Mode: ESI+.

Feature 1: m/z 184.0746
65.9288 2
74.0202 2
80.9724 2 (H2O3P+)
86.0967 13 (C5H12N+ (loss of H3PO4))
96.0495 1
98.8595 2
98.9845 100 (H4O4P+ (loss of C5H11N))
100.9920 3
104.1067 8 (C5H14NO+ choline)
105.1071 1
116.9939 2
124.9489 1
125.0006 79 (C2H6O4P+ (loss of C3H9N))
126.0033 3
127.0068 3
143.0094 2
166.0626 5 (C5H13NO3P+ (loss of H2O))
168.0992 1
184.0754 16 (precursor)
Result: Neutral formula C5H14NO4P ([M+H]+); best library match Phosphocholine, SMILES C[N+](C)(C)CCOP(=O)([O-])O. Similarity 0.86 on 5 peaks. Retention time: 0.3 min.

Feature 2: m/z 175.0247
68.9996 11
84.0456 10
84.9575 8
87.0090 30 (C3H3O3+ (loss of C3H4O3))
95.0117 10 (C5H3O2+ (loss of CH4O4))
101.9947 13
108.0402 11
108.9575 11
111.0075 100 (C5H3O3+ (loss of CH2O2 + H2O))
112.0101 7
114.0898 8
115.0050 10
116.0735 10
119.0299 13
124.9597 11
126.9945 10
127.0370 8
129.0208 11
133.0185 10
134.0407 10
139.0030 17
140.0323 10
140.9846 15
157.0123 10 (C6H5O5+ (loss of H2O))
159.0239 9
162.9889 14
Result: The ion is C6H7O6+. Retention time: 0.4 min.
Ranked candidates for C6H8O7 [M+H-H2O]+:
  0.26 Citric acid, O=C(O)CC(O)(CC(=O)O)C(=O)O
  0.74 something else

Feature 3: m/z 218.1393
64.9029 6
77.9918 6
85.0284 100 (C4H5O2+)
86.9534 5
87.0386 5
102.0891 5
118.0841 8
119.0885 5
121.0675 5
128.0743 6
128.9644 5
129.0758 8
130.0661 16 (C9H8N+ (loss of CH12O4))
130.0843 11
132.0416 10
132.9592 16
140.9619 8
142.0745 5
142.9454 5
144.1031 21 (C7H14NO2+ (loss of C3H6O2))
157.0733 11
158.0578 8
170.9714 5
175.0927 5
176.9334 5
184.9628 6
186.9681 9
218.1383 9 (precursor)
Result: The ion is C10H20NO4+. Retention time: 0.4 min.

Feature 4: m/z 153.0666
55.0301 10 (C2H3N2+ (loss of C5H6O2))
72.0495 8
76.0181 8
79.0240 9
79.0364 8
80.0513 10 (C5H6N+ (loss of C2H3NO2))
81.0549 7
84.0420 8
92.0513 26 (C6H6N+ (loss of CH3NO2))
94.0281 8 (C5H4NO+ (loss of C2H5NO))
95.0140 7 (C5H3O2+ (loss of C2H6N2))
95.0372 11
95.0835 10
103.8906 7
104.0123 7
107.0035 9
108.0448 100 (C6H6NO+ (loss of CH3NO))
109.9808 7
110.0607 60 (C6H8NO+ (loss of HNCO))
110.8602 10
111.0618 15
122.0254 18 (C6H4NO2+ (loss of CH5N))
126.0555 63 (C6H8NO2+ (loss of HCN))
135.0705 7
136.0406 39 (C7H6NO2+ (loss of NH3))
136.0607 10
141.0425 17
153.0662 79 (precursor)
Result: C7H9N2O2+; most likely C7H8N2O2 as [M+H]+. No structure assigned. Retention time: 0.5 min.
Ranked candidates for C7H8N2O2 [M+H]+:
  0.26 N1-Methyl-2-pyridone-5-carboxamide, Cn1cc(C(N)=O)ccc1=O
  0.74 something else

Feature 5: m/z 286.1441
84.9612 9
110.0621 10
119.9578 10
137.0656 9
141.0694 12 (C11H9+)
149.0102 16
153.0700 29 (C12H9+)
158.0772 9
168.0589 17
168.0886 9
171.0817 20 (C12H11O+)
181.0681 9
182.0759 9
183.0782 12
185.0613 12 (C12H9O2+)
194.0749 16
199.0768 68 (C13H11O2+ (loss of C4H9NO))
200.0770 18
200.9527 9
201.0953 13
213.0893 33 (C14H13O2+ (loss of C3H7NO))
225.0919 21 (C15H13O2+ (loss of C2H7NO))
238.1152 10
241.0890 41
243.1011 15 (C15H15O3+ (loss of C2H5N))
253.1105 9
257.1203 12 (C16H17O3+ (loss of CH3N))
286.1439 100 (precursor)
Result: C17H20NO3+; most likely C17H19NO3 as [M+H]+. No structure assigned. Retention time: 2.4 min.
Ranked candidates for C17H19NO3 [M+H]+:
  0.45 Norhydrocodone, COc1ccc2c3c1OC1C(=O)CCC4C(C2)NCCC314
  0.10 COc1cc2c3c(c1)OC1C(O)C=CC4C(C2)NCCC341
  0.06 CC12CCC(=O)C3Oc4c(O)ccc5c4C31CCNC2C5
  0.06 Cc1cc(O)c2c3c1CC1NCCC34C(O2)C(=O)CCC14
  0.33 something else

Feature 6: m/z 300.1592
103.0415 9
112.9927 8
116.9743 9
141.0704 16 (C11H9+)
149.0702 10
153.0673 8
155.0862 18 (C12H11+)
157.0634 8
161.0585 8 (C10H9O2+)
168.0578 9
171.0795 19 (C12H11O+)
181.0656 18 (C13H9O+)
181.1146 9
183.0809 25 (C13H11O+)
187.0730 12
196.0545 9
199.0756 100 (C13H11O2+)
200.0762 49
201.0035 8
211.0730 17
213.0938 22
229.0893 12
241.0866 42 (C15H13O3+ (loss of C3H9N))
243.0974 20
244.2493 8
256.1367 8
269.1186 15 (C17H17O3+ (loss of CH5N))
300.1591 96 (precursor)
Result: The ion is C18H22NO3+. Retention time: 2.5 min.

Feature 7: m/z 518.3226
93.0707 11 (C7H9+)
98.9840 9 (H4O4P+)
104.0164 11
104.1080 19 (C5H14NO+)
106.0741 14
124.9991 25 (C2H6O4P+)
146.9879 12
154.9669 11
166.0677 10
181.0237 9
184.0735 100 (C5H15NO4P+)
185.0753 24
213.0029 9
244.9551 9
255.0564 9
276.1022 13
276.9650 9
289.0126 10
291.1896 14
293.1467 10
329.1563 9
335.2483 11
364.9313 12
378.9117 9
397.1972 10
405.8886 9
500.3152 12 (C26H47NO6P+ (loss of H2O))
518.3188 14
Result: Level 3: LPC 18:3 | C26H48NO7P | [M+H]+. Retention time: 6.1 min.

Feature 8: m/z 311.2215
91.0543 5 (C7H7+)
95.0470 8
95.0860 6 (C7H11+)
107.0868 4
109.0631 3
109.1007 4 (C8H13+)
111.0466 4
121.0648 10 (C8H9O+)
121.1001 4
125.0959 6 (C8H13O+)
131.0885 6
135.0797 3
135.1134 3
139.1139 3
141.0682 4
141.0909 4 (C8H13O2+)
151.1109 7 (C10H15O+)
164.1168 3
165.1289 7 (C11H17O+)
177.1302 4
179.1062 4
223.1321 3
236.1433 4
248.2105 4
275.2003 13 (C18H27O2+ (loss of 2 H2O))
293.2110 100 (C18H29O3+ (loss of H2O))
294.2148 16
295.2194 6
Result: The ion is C18H31O4+. Retention time: 6.3 min.

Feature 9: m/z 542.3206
86.0968 2
95.0853 1
104.1071 29 (C5H14NO+)
105.1101 3
109.1003 2
123.1172 1
125.0001 3
135.1167 1
146.9824 25 (C2H5NaO4P+)
176.9924 2
184.0741 25
337.2093 1
337.2739 14
338.2774 3
359.2519 1
439.2212 3
483.2482 100 (C23H41NaO7P+ (loss of C3H9N))
484.2516 23
485.2545 5
486.2607 1
542.3205 10 (precursor)
Result: C26H50NNaO7P+; most likely C26H50NO7P as [M+Na]+. No structure assigned. Retention time: 6.4 min.

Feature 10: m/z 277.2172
77.0398 17 (C6H5+)
83.0491 17 (C5H7O+)
85.0667 17
91.0541 55 (C7H7+)
92.0532 16
93.0709 53 (C7H9+)
95.0487 17 (C6H7O+)
95.0847 38 (C7H11+)
96.0903 16
105.0699 79 (C8H9+)
107.0852 100 (C8H11+)
109.1036 21
119.0852 34 (C9H11+)
121.0655 22 (C8H9O+)
121.1030 43 (C9H13+)
124.0875 27
131.0866 19 (C10H11+)
133.1025 42 (C10H13+)
135.1171 18 (C10H15+)
141.0718 23 (C11H9+)
143.0875 24 (C11H11+)
145.1021 33 (C11H13+)
151.1107 29 (C10H15O+)
159.1152 17
179.1402 35
191.0895 23
218.1080 19
247.1189 17
Result: The ion is C18H29O2+. Retention time: 6.9 min.

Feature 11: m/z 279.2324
79.0531 17 (C6H7+)
81.0716 30 (C6H9+)
83.0863 9 (C6H11+)
91.0536 19 (C7H7+)
93.0713 26 (C7H9+)
94.0745 16
95.0841 100 (C7H11+)
97.0690 8
105.0721 11
107.0875 14
109.0626 9
109.1014 49 (C8H13+)
111.0793 8 (C7H11O+)
117.0683 12
118.0756 10
121.0282 13
121.1005 22 (C9H13+)
123.1163 33 (C9H15+)
133.0986 13
137.1309 22
149.0251 62
149.1552 10
150.0293 14
156.0898 9
173.1333 11
177.1294 10 (C12H17O+)
187.1470 10
219.1094 9
Result: The ion is C18H31O2+. Retention time: 7.9 min.

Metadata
Sample origin: Homo sapiens
Acquired on: maXis
This injection: method: RPLC positive mode, maXis impact HD; material: breast milk
Study: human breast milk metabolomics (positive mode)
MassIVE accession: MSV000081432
